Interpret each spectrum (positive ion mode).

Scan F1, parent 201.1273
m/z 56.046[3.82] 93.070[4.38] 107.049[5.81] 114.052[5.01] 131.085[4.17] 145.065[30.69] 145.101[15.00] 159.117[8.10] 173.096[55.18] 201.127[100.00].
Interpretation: Ion formula C14H17O+; adduct and structure open. Observed at 307 s.
Possible structures for C14H18O2 [M+H-H2O]+ (probability): 3-(4-ethoxyphenyl)cyclohex-2-en-1-ol, CCOc1ccc(C2=CC(O)CCC2)cc1: 9% | cyclopenten-1-yl-(4-ethoxyphenyl)methanol, CCOc1ccc(C(O)C2=CCCC2)cc1: 5% | 6-(4-ethoxyphenyl)bicyclo[3.1.0]hexan-6-ol, CCOc1ccc(C2(O)C3CCCC32)cc1: 3% | 1-(4-ethoxyphenyl)cyclohex-2-en-1-ol, CCOc1ccc(C2(O)C=CCCC2)cc1: 3% | something else: 80%

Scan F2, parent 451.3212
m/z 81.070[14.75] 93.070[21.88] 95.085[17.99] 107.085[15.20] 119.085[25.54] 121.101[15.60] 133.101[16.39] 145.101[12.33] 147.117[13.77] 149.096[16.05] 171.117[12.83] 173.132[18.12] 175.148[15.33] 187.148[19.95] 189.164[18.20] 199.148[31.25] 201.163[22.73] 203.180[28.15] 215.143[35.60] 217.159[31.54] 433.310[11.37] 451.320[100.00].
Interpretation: Level 3: related to the [M+H]+ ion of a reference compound, CC1(C(=O)O)CCC2(C)CCC3(C)C(=C2C1)CC(=O)C1C2(C)CCC(=O)C(C)(C)C2CCC13C, with -H2O (-18.0106 Da). Ion formula C30H43O3+. Treat the relationship as a lead only. Observed at 307 s.

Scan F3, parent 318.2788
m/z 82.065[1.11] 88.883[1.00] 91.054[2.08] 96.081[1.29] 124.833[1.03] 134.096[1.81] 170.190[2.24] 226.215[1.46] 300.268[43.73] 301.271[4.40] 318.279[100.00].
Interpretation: Ion formula C21H36NO+; adduct and structure open. Class: Organonitrogen compounds. Observed at 321 s.

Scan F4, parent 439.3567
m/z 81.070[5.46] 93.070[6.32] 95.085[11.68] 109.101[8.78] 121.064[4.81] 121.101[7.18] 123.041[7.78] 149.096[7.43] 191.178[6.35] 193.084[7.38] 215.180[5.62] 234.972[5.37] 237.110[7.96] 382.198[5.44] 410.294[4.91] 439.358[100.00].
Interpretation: Ion formula C30H47O2+; adduct and structure open. Observed at 527 s.

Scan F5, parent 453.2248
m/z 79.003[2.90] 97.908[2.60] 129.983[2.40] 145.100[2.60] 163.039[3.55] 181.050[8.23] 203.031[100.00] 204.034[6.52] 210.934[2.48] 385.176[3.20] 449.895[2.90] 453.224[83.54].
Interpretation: Likely formula C25H34O6 ([M+Na]+, ion C25H34NaO6+). Observed at 421 s.
Possible structures for C25H34O6 [M+Na]+ (probability): Myrothecisin C, CC(=O)OC1CC=C2C(CCC(C)C2(C)Cc2c(O)cc(CO)c(C=O)c2O)C1(C)C: 16% | Stachybotrysin B, CC(=O)OC1CCC2(C)C(CCC(C)C23Cc2c(O)cc(CO)c(C=O)c2O3)C1(C)C: 9% | Hongoquercin B, CC(=O)OC1CCC2(C)C3Cc4c(cc(C)c(C(=O)O)c4O)OC3(C)CCC2C1(C)C: 5% | something else: 70%

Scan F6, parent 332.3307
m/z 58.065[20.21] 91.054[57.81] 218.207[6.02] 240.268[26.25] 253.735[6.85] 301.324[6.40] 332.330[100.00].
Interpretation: Ion formula C23H42N+; adduct and structure open. Class: Benzene and substituted derivatives. Observed at 423 s.

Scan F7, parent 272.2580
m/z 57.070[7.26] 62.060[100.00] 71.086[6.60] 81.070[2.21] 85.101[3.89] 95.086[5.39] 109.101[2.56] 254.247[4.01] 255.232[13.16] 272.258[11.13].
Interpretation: [M+H]+ of Myristoyl Ethanolamide (C16H33NO2); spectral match. CCCCCCCCCCCCCC(=O)NCCO Shorthand NAE 14:0. Chain isomers are possible. (Organic nitrogen compounds / Organonitrogen compounds). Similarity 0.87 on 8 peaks. Observed at 387 s.

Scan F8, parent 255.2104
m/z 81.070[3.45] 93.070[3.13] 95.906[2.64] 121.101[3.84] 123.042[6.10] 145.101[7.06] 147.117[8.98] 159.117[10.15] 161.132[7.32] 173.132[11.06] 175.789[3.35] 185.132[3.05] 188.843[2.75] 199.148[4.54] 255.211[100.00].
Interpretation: Ion formula C19H27+; adduct and structure open. Observed at 498 s.
Possible structures for C19H30O2 [M+H-2H2O]+ (probability): CC12CCC3C(CCC4CC(O)CCC43C)C1=CCC2O: 7% | CC12C=CCC1C1C(O)CC3CC(O)CCC3(C)C1CC2: 5% | something else: 88%

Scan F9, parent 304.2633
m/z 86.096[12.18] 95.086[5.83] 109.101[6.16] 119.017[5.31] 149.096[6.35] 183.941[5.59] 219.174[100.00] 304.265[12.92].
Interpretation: Likely formula C20H33NO ([M+H]+, ion C20H34NO+). Observed at 285 s.
Possible structures for C20H33NO [M+H]+ (probability): 2,6-ditert-butyl-4-(piperidin-1-ylmethyl)phenol, CC(C)(C)c1cc(CN2CCCCC2)cc(C(C)(C)C)c1O: 22% | something else: 78%

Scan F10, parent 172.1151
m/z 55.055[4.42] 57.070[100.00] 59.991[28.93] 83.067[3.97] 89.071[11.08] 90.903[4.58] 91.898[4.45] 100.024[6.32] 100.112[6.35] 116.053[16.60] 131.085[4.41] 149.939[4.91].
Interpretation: Likely formula C9H17NS ([M+H]+, ion C9H18NS+). Observed at 451 s.
Possible structures for C9H17NS [M+H]+ (probability): 2-isothiocyanato-2,4,4-trimethylpentane, CC(C)(C)CC(C)(C)N=C=S: 10% | CC(C)CCCCCN=C=S (in silico): 5% | 1-isothiocyanato-2,4,4-trimethylpentane, CC(CN=C=S)CC(C)(C)C: 5% | something else: 80%

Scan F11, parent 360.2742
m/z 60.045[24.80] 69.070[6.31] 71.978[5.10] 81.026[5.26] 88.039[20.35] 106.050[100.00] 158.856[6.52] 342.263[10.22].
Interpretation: Likely formula C19H37NO5 ([M+H]+, ion C19H38NO5+). Class: Carboxylic acids and derivatives. Observed at 373 s.
Possible structures for C19H37NO5 [M+H]+ (probability): O=C(CCCCCCCCCCCCCCCO)NC(CO)C(=O)O (in silico): 10% | 3-hydroxyhexadecanoyl serine, CCCCCCCCCCCCCC(O)CC(=O)NC(CO)C(=O)O (in silico): 4% | something else: 86%

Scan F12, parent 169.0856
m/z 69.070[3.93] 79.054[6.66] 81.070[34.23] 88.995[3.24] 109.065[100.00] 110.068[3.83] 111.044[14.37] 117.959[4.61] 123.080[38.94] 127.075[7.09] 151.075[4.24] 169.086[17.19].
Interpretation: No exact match. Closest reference: 3-hydroxy-4,6-nonadienoic acid, CCC=CC=CC(O)CC(=O)O ([M+H-H2O]+ 153.0910), shifted by +15.9949 (+O). That gives C9H13O3+. The link is tentative. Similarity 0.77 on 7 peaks. Observed at 487 s.

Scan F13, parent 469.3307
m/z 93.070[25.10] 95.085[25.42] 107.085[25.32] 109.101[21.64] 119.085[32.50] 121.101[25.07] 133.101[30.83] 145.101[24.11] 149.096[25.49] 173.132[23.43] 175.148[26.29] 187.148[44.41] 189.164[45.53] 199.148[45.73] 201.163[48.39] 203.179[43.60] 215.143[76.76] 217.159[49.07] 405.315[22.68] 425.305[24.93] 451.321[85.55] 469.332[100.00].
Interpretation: Ion formula C30H45O4+; adduct and structure open. Class: Prenol lipids. Observed at 308 s.

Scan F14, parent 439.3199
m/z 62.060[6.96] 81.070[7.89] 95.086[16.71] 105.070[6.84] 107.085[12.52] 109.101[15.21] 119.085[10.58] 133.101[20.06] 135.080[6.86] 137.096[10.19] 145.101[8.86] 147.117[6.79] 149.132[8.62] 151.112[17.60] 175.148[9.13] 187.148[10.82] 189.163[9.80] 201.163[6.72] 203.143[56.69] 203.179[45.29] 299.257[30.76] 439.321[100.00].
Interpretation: Ion formula C29H43O3+; adduct and structure open. Class: Prenol lipids. Observed at 353 s.

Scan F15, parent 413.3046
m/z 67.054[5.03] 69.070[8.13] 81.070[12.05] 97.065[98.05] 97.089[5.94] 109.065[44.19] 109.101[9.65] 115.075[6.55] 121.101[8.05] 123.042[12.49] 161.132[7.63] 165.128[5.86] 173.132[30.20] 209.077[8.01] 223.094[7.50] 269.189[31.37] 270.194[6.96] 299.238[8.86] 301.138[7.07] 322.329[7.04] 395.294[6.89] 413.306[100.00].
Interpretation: Ion formula C27H41O3+; adduct and structure open. Class: Steroids and steroid derivatives. Observed at 484 s.

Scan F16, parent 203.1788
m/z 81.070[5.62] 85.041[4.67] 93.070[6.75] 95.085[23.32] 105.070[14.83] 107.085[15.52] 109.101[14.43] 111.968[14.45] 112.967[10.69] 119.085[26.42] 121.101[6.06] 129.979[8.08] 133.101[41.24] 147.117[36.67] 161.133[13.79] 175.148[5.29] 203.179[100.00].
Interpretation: Ion formula C15H23+; adduct and structure open. Observed at 456 s.

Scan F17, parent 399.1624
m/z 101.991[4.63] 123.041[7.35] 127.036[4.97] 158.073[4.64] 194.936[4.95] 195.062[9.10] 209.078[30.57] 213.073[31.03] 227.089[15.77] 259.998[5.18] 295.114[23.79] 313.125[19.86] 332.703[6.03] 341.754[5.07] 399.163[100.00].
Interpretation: Likely formula C17H28O9 ([M+Na]+, ion C17H28NaO9+). Class: Carboxylic acids and derivatives. Observed at 243 s.
Possible structures for C17H28O9 [M+Na]+ (probability): COC(=O)CC(C)OC(=O)CC(C)OC(=O)CC(C)OC(=O)CC(C)O (in silico): 20% | something else: 80%

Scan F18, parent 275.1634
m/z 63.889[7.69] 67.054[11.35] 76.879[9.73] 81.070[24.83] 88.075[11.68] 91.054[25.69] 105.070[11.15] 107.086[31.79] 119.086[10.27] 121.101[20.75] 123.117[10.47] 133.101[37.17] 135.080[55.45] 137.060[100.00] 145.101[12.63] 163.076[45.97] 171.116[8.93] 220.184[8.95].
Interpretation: Ion formula C17H23O3+; adduct and structure open. Observed at 343 s.

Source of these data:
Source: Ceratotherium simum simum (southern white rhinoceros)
Instrument: Q Exactive
Study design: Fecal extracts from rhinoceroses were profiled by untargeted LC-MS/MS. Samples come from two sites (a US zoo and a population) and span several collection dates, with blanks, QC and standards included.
Material: feces
Method: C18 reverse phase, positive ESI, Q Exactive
Health: healthy
Sex: male
Extract: methanol-water (1:1)
Title: SD Zoo - Rhino fecal samples 2019
